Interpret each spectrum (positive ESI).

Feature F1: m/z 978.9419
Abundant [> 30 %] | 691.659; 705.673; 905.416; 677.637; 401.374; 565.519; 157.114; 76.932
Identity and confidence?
triacylglycerol; TG 59:0; C62H120O6; [M+NH4]+. Only the total of carbons and double bonds is known.
Fragment ions: 565.519: C36H69O4+ | 691.659: C45H87O4+ | 705.673: C46H89O4+

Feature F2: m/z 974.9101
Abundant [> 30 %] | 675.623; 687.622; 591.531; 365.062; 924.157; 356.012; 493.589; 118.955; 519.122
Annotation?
triacylglycerol; TG 59:2; C62H116O6; [M+NH4]+. Sum composition; the individual chains are not resolved.
Fragment ions: 591.531: C38H71O4+

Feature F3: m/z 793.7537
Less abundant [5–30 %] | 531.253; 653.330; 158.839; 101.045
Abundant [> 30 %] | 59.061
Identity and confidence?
Ion formula C53H97N2O2+; adduct and structure open. Another ion of the same compound would help confirm this.
Fragment ions: 59.061: C2H7N2+

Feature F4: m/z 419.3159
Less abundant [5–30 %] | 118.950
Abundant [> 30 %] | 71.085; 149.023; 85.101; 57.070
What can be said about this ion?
Best formula C26H42O4 as [M+H]+; not identified further.
Fragment ions: 57.070: C4H9+ | 71.085: C5H11+ | 85.101: C6H13+ | 149.023: C8H5O3+

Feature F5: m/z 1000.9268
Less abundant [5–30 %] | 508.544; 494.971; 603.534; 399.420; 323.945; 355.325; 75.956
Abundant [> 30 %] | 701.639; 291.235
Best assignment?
Ion formula C64H122NO6+; adduct and structure open. Likely class: Glycerolipids.
Fragment ions: 399.420: C26H55O2+ | 508.544: C34H70NO+ | 603.534: C39H71O4+ | 701.639: C46H85O4+

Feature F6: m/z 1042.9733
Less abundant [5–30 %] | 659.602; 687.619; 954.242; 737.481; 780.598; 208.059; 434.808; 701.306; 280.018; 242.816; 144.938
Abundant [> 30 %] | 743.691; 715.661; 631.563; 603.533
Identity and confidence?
Likely formula C67H124O6 ([M+NH4]+, ion C67H128NO6+). Likely class: Glycerolipids.
Fragment ions: 603.533: C39H71O4+ | 631.563: C41H75O4+ | 715.661: C47H87O4+ | 743.691: C49H91O4+

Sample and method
Source: Homo sapiens
Acquired on: Thermo Q Exactive Orbitrap
Sample metadata: genotype: empty vector control; material: prostate cancer cells; strain: CWR22res; extract: butanol-methanol 1:1; chromatography: Reversed phase; Acquity CSH C18 (100 x 2.1mm, 1.7um); condition: CWR22res_EV
Dataset: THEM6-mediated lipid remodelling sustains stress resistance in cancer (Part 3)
